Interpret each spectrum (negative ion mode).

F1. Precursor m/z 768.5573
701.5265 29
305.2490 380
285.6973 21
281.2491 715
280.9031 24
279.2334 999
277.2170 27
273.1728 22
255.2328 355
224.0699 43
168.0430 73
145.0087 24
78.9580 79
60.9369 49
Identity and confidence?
Lipid PE 38:3 (C43H80NO8P, [M-H]-); chains and positions are not fixed. Estimated probability 0.95. RT 10.2 min.
Fragment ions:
  m/z 168.0430 C4H11NO4P-
  m/z 224.0699 C7H15NO5P-
  m/z 279.2334 C18H31O2-
  m/z 281.2491 C18H33O2-
  m/z 305.2490 C20H33O2-

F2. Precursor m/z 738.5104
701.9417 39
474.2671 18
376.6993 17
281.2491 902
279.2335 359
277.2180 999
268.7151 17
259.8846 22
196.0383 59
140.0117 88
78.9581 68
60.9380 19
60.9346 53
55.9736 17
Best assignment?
Lipid: PE 36:4 (C41H74NO8P, [M-H]-). RT 9.7 min.
Fragment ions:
  m/z 140.0117 C2H7NO4P-
  m/z 196.0383 C5H11NO5P-
  m/z 277.2180 C18H29O2-
  m/z 279.2335 C18H31O2-
  m/z 281.2491 C18H33O2-

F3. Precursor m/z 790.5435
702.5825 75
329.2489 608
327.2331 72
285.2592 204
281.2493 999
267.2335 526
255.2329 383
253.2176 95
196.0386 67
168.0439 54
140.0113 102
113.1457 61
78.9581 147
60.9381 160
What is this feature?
PE 18:1_22:5, C45H78NO8P, [M-H]-; phosphatidylethanolamine by its class-specific fragments. RT 10.4 min.
Fragment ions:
  m/z 140.0113 C6H4O4-•
  m/z 168.0439 C4H11NO4P-
  m/z 196.0386 C5H11NO5P-
  m/z 253.2176 C16H29O2-
  m/z 267.2335 C17H31O2-
  m/z 281.2493 C18H33O2-
  m/z 285.2592 C21H33-
  m/z 327.2331 C15H36O5P-
  m/z 329.2489 C22H33O2-

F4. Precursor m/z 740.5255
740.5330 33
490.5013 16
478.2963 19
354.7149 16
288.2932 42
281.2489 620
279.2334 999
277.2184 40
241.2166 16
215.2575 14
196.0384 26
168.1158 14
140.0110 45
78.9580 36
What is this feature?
Level 3: PE 18:1_18:2 | C41H76NO8P | [M-H]-. RT 10.2 min.
Fragment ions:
  m/z 277.2184 C18H29O2-
  m/z 279.2334 C18H31O2-
  m/z 281.2489 C18H33O2-
  m/z 740.5330 C41H75NO8P- (precursor)

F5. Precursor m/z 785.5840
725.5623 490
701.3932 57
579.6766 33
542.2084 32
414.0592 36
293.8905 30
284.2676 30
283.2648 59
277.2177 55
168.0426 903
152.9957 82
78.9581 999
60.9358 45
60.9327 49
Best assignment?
Precursor ion composition C43H82N2O8P-; no structure assigned. RT 10.2 min.
Fragment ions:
  m/z 168.0426 C8H8O4-•
  m/z 277.2177 C18H29O2-
  m/z 283.2648 C18H35O2-
  m/z 725.5623 C41H78N2O6P-

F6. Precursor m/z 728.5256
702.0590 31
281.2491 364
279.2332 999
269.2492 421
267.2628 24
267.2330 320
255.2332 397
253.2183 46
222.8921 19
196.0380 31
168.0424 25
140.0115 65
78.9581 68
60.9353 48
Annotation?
Lipid: PE 35:2 (C40H76NO8P, [M-H]-). Only the total of carbons and double bonds is known. RT 10.5 min.
Fragment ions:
  m/z 140.0115 C2H7NO4P-
  m/z 253.2183 C16H29O2-
  m/z 255.2332 C16H31O2-
  m/z 269.2492 C17H33O2-
  m/z 279.2332 C18H31O2-
  m/z 281.2491 C18H33O2-

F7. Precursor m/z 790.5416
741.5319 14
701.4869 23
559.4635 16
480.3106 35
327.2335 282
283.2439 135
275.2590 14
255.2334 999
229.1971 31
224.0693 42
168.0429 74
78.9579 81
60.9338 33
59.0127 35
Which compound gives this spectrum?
Likely formula C45H78NO8P ([M-H]-, ion C45H77NO8P-). Estimated probability 0.99. RT 9.5 min.
Fragment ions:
  m/z 168.0429 C4H11NO4P-
  m/z 255.2334 C16H31O2-
  m/z 283.2439 C21H31-
  m/z 327.2335 C22H31O2-
Chance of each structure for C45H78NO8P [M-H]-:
  PE-NMe2(16:0/22:6(4Z,7Z,10Z,13Z,16Z,19Z)), CCC=CCC=CCC=CCC=CCC=CCC=CCCC(=O)OC(COC(=O)CCCCCCCCCCCCCCC)COP(=O)(O)OCCN(C)C, p=0.22
  PE-NMe2(22:6(4Z,7Z,10Z,13Z,16Z,19Z)/16:0), CCC=CCC=CCC=CCC=CCC=CCC=CCCC(=O)OCC(COP(=O)(O)OCCN(C)C)OC(=O)CCCCCCCCCCCCCCC, p=0.17
  not listed, p=0.61

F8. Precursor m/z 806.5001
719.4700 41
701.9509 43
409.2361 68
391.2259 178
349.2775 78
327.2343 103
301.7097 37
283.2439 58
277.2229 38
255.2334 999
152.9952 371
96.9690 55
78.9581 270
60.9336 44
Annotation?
Lipid PS 38:6 (C44H74NO10P, [M-H]-); chains and positions are not fixed. Estimated probability 0.94. RT 9.5 min.
Fragment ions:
  m/z 255.2334 C16H31O2-
  m/z 283.2439 C21H31-
  m/z 327.2343 C22H31O2-
  m/z 349.2775 C22H37O3-
  m/z 391.2259 C19H36O6P-
  m/z 719.4700 C41H68O8P-

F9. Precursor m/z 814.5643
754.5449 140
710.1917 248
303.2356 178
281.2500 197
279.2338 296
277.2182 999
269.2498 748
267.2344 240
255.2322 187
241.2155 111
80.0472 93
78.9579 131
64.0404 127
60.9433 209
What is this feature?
[M+HCOO]- of PC 17:0_18:3, C43H80NO8P (rule-based lipid annotation). RT 9.8 min.
Fragment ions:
  m/z 64.0404 CH6NO2-
  m/z 267.2344 C17H31O2-
  m/z 269.2498 C17H33O2-
  m/z 277.2182 C18H29O2-
  m/z 279.2338 C18H31O2-
  m/z 281.2500 C18H33O2-
  m/z 754.5449 C42H77NO8P-

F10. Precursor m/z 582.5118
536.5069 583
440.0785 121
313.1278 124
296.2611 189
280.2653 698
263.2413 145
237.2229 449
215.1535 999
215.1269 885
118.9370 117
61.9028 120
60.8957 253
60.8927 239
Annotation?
Ion formula C35H68NO5-; adduct and structure open. Likely class: Sphingolipids. Estimated probability 0.95. RT 10.7 min.
Fragment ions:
  m/z 237.2229 C16H29O-
  m/z 280.2653 C18H34NO-
  m/z 296.2611 C18H34NO2-
  m/z 536.5069 C34H66NO3-

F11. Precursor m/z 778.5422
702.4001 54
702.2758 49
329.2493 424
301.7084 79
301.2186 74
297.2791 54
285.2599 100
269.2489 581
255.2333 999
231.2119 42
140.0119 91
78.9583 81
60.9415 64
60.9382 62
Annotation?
Lipid: PE 17:0_22:5 (C44H78NO8P, [M-H]-). RT 10.8 min.
Fragment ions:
  m/z 140.0119 C2H7NO4P-
  m/z 231.2119 C17H27-
  m/z 255.2333 C16H31O2-
  m/z 269.2489 C17H33O2-
  m/z 285.2599 C21H33-
  m/z 301.2186 C20H29O2-
  m/z 329.2493 C22H33O2-

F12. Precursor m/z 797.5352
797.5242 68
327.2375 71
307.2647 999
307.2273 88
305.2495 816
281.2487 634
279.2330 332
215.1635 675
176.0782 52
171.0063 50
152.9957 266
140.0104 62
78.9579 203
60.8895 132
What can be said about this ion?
Level 3: PG 38:4 | C44H79O10P | [M-H]-. Only the total of carbons and double bonds is known. RT 9.7 min.
Fragment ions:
  m/z 152.9957 C3H6O5P-
  m/z 171.0063 C3H8O6P-
  m/z 305.2495 C20H33O2-
  m/z 307.2647 C20H35O2-

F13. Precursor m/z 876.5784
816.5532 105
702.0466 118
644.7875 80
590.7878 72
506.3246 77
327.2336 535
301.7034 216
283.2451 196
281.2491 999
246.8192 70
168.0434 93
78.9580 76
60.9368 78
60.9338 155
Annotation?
Head-group and chain ions give phosphatidylcholine: PC 18:1_22:6, C48H82NO8P, [M+HCOO]-. RT 9.6 min.
Fragment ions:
  m/z 168.0434 C4H11NO4P-
  m/z 281.2491 C18H33O2-
  m/z 283.2451 C21H31-
  m/z 327.2336 C22H31O2-

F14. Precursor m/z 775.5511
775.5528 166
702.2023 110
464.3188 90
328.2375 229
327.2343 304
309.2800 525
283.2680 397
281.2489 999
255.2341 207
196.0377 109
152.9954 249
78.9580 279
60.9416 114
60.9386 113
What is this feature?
phosphatidylglycerol (or its isomer BMP); PG 16:0_20:1; C42H81O10P; [M-H]-. RT 10.9 min.
Fragment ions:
  m/z 196.0377 C9H8O5-•
  m/z 255.2341 C16H31O2-
  m/z 281.2489 C18H33O2-
  m/z 327.2343 C22H31O2-
  m/z 775.5528 C42H80O10P- (precursor)

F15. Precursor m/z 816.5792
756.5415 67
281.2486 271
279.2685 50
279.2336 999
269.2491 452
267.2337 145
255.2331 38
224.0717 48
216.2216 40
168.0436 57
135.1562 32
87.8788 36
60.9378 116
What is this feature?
Tentative composition C44H83NO10P-. RT 10.4 min.
Fragment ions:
  m/z 168.0436 C4H11NO4P-
  m/z 267.2337 C17H31O2-
  m/z 269.2491 C17H33O2-
  m/z 279.2336 C18H31O2-

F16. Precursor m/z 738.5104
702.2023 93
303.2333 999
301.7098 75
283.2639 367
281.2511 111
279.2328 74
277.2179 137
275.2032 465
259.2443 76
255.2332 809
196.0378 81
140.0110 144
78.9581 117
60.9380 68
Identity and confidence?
[M-H]- of PE 36:4, C41H74NO8P (rule-based lipid annotation). RT 10.0 min.
Fragment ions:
  m/z 255.2332 C16H31O2-
  m/z 259.2443 C19H31-
  m/z 275.2032 C18H27O2-
  m/z 277.2179 C18H29O2-
  m/z 303.2333 C20H31O2-

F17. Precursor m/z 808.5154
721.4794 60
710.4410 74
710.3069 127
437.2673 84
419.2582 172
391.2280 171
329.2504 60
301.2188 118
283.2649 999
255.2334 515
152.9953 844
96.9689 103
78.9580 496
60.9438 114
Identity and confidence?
Ion formula C44H75NO10P-; adduct and structure open. Likely class: Glycerophospholipids. Estimated probability 0.99. RT 10.0 min.
Fragment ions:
  m/z 255.2334 C16H31O2-
  m/z 283.2649 C18H35O2-
  m/z 301.2188 C20H29O2-
  m/z 329.2504 C22H33O2-
  m/z 391.2280 C19H36O6P-
  m/z 419.2582 C21H40O6P-
  m/z 710.4410 C38H65NO9P-

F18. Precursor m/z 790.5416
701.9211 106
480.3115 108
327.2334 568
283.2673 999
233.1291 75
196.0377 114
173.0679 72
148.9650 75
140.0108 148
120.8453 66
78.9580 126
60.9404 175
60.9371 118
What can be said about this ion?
Fragments are those of a phosphatidylethanolamine. Mass fits PE 18:0_22:6, C45H78NO8P, as [M-H]-. RT 10.7 min.
Fragment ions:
  m/z 148.9650 C3H2O5P-
  m/z 196.0377 C9H8O5-•
  m/z 327.2334 C22H31O2-
  m/z 480.3115 C23H47NO7P-

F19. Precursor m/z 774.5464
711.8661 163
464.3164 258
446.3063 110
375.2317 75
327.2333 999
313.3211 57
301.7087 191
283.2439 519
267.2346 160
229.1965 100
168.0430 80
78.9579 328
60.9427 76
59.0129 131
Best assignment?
Likely formula C45H78NO7P ([M-H]-, ion C45H77NO7P-). Likely class: Glycerophospholipids. Estimated probability 0.96. RT 9.6 min.
Fragment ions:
  m/z 168.0430 C4H11NO4P-
  m/z 229.1965 C17H25-
  m/z 267.2346 C17H31O2-
  m/z 283.2439 C21H31-
  m/z 327.2333 C22H31O2-
  m/z 375.2317 C19H36O5P-
  m/z 446.3063 C23H45NO5P-
  m/z 464.3164 C23H47NO6P-

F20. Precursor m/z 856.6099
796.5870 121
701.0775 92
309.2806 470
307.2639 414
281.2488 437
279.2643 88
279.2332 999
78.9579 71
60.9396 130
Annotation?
Lipid: PC 38:3 (C46H86NO8P, [M+HCOO]-). Only the total of carbons and double bonds is known. RT 10.8 min.
Fragment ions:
  m/z 279.2332 C18H31O2-
  m/z 281.2488 C18H33O2-
  m/z 309.2806 C20H37O2-
  m/z 796.5870 C45H83NO8P-

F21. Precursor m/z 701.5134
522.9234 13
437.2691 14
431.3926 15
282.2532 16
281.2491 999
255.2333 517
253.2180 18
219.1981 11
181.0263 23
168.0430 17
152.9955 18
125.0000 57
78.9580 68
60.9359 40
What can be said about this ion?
*OCC(COP(=O)(O)OCC)O* with * = 2 chains, 34:1 in total, C39H75O8P, [M-H]- (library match). RT 10.6 min.
Fragment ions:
  m/z 255.2333 C16H31O2-
  m/z 281.2491 C18H33O2-

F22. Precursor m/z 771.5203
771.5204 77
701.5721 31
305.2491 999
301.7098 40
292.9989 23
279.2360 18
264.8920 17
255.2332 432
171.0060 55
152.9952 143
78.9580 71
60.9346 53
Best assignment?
Fragments are those of a phosphatidylglycerol (or its isomer BMP). Mass fits PG 16:0_20:3, C42H77O10P, as [M-H]-. Double-bond positions are not determined. RT 9.7 min.
Fragment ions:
  m/z 255.2332 C16H31O2-
  m/z 305.2491 C20H33O2-
  m/z 771.5204 C42H76O10P- (precursor)

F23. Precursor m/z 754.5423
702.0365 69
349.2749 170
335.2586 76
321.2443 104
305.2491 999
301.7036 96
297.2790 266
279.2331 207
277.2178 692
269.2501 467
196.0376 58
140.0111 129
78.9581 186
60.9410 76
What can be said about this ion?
Fragments are those of a phosphatidylethanolamine. Mass fits PE 17:0_20:3, C42H78NO8P, as [M-H]-. RT 10.9 min.
Fragment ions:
  m/z 269.2501 C17H33O2-
  m/z 277.2178 C18H29O2-
  m/z 305.2491 C20H33O2-
  m/z 321.2443 C20H33O3-

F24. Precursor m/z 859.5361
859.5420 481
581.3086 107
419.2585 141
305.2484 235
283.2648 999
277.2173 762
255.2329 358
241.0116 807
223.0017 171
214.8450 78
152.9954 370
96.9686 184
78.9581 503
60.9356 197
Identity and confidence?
Level 3: PI 18:0_18:3 | C45H81O13P | [M-H]-. RT 9.6 min.
Fragment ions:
  m/z 223.0017 C6H8O7P-
  m/z 283.2648 C18H35O2-
  m/z 419.2585 C21H40O6P-
  m/z 859.5420 C45H80O13P- (precursor)

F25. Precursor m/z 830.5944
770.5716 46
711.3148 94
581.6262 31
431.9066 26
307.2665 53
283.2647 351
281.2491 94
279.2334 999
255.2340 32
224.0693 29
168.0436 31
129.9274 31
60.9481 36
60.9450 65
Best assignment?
[M+HCOO]- of PC 18:0_18:2, C44H84NO8P (rule-based lipid annotation). RT 10.8 min.
Fragment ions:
  m/z 279.2334 C18H31O2-
  m/z 281.2491 C18H33O2-
  m/z 283.2647 C18H35O2-
  m/z 307.2665 C20H35O2-
  m/z 770.5716 C43H81NO8P-

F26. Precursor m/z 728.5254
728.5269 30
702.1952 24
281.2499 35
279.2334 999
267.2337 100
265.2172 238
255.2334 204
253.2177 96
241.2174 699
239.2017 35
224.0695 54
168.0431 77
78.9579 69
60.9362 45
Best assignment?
Likely formula C40H76NO8P ([M-H]-, ion C40H75NO8P-). Likely class: Glycerophospholipids. Estimated probability 0.94. RT 9.6 min.
Fragment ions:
  m/z 168.0431 C4H11NO4P-
  m/z 224.0695 C7H15NO5P-
  m/z 253.2177 C16H29O2-
  m/z 255.2334 C16H31O2-
  m/z 267.2337 C17H31O2-
  m/z 279.2334 C18H31O2-
  m/z 728.5269 C40H75NO8P- (precursor)

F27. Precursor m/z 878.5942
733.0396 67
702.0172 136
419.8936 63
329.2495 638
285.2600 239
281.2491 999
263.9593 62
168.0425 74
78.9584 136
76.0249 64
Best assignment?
Likely formula C48H84NO8P ([M+HCOO]-, ion C49H85NO10P-). Estimated probability 0.94. RT 10.2 min.
Fragment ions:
  m/z 281.2491 C18H33O2-
  m/z 285.2600 C21H33-
  m/z 329.2495 C22H33O2-

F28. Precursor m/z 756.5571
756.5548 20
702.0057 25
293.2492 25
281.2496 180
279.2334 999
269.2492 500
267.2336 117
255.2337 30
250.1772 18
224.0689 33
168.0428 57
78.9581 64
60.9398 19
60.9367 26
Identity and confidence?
Ion formula C42H79NO8P-; adduct and structure open. Likely class: Glycerophospholipids. Estimated probability 0.99. RT 10.5 min.
Fragment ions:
  m/z 267.2336 C17H31O2-
  m/z 269.2492 C17H33O2-
  m/z 279.2334 C18H31O2-
  m/z 281.2496 C18H33O2-
  m/z 756.5548 C42H79NO8P- (precursor)

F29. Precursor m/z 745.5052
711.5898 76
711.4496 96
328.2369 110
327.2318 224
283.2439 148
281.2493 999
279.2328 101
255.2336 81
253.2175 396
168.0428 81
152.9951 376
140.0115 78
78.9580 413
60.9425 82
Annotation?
[M-H]- of PG 16:1_18:1, C40H75O10P (rule-based lipid annotation). RT 9.4 min.
Fragment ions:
  m/z 253.2175 C16H29O2-
  m/z 255.2336 C16H31O2-
  m/z 281.2493 C18H33O2-
  m/z 283.2439 C21H31-
  m/z 327.2318 C15H36O5P-

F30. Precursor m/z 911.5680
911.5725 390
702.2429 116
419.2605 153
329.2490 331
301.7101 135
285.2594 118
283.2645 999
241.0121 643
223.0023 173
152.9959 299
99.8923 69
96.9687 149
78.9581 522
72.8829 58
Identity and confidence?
[M-H]- of PI 18:0_22:5, C49H85O13P (rule-based lipid annotation). RT 10.4 min.
Fragment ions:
  m/z 152.9959 C3H6O5P-
  m/z 223.0023 C6H8O7P-
  m/z 241.0121 C6H10O8P-
  m/z 283.2645 C18H35O2-
  m/z 285.2594 C21H33-
  m/z 329.2490 C22H33O2-
  m/z 419.2605 C28H35O3-
  m/z 911.5725 C49H84O13P- (precursor)

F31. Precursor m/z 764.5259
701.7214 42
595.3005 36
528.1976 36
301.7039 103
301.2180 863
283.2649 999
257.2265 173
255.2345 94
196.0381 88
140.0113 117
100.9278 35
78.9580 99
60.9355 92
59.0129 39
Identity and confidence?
[M-H]- of PE 18:0_20:5, C43H76NO8P (rule-based lipid annotation). RT 10.4 min.
Fragment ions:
  m/z 140.0113 C6H4O4-•
  m/z 196.0381 C5H11NO5P-
  m/z 255.2345 C16H31O2-
  m/z 283.2649 C18H35O2-
  m/z 301.2180 C20H29O2-

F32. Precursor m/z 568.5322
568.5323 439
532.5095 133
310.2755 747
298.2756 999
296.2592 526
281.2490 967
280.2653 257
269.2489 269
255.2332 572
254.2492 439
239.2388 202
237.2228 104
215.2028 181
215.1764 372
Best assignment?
Ion formula C35H70NO4-; adduct and structure open. Estimated probability 0.97. RT 10.5 min.
Fragment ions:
  m/z 215.2028 C13H27O2-
  m/z 237.2228 C16H29O-
  m/z 239.2388 C16H31O-
  m/z 254.2492 C16H32NO-
  m/z 255.2332 C16H31O2-
  m/z 269.2489 C17H33O2-
  m/z 280.2653 C18H34NO-
  m/z 281.2490 C18H33O2-
  m/z 298.2756 C18H36NO2-
  m/z 310.2755 C19H36NO2-
  m/z 568.5323 C35H70NO4- (precursor)

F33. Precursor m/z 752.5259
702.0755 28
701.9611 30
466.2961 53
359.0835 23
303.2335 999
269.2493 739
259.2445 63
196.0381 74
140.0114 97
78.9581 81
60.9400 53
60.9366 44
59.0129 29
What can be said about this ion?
PE 17:0_20:4, C42H76NO8P, [M-H]-; phosphatidylethanolamine by its class-specific fragments. RT 10.5 min.
Fragment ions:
  m/z 196.0381 C5H11NO5P-
  m/z 259.2445 C19H31-
  m/z 269.2493 C17H33O2-
  m/z 303.2335 C20H31O2-
  m/z 466.2961 C22H45NO7P-

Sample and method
Organism: Danio rerio
Mass spectrometer: Thermo Q Exactive HF-X Orbitrap
Time: 4 weeks
Genotype: wild type
Method: reversed phase C18, positive/negative switching, lipidomics
Material: muscle
Sample: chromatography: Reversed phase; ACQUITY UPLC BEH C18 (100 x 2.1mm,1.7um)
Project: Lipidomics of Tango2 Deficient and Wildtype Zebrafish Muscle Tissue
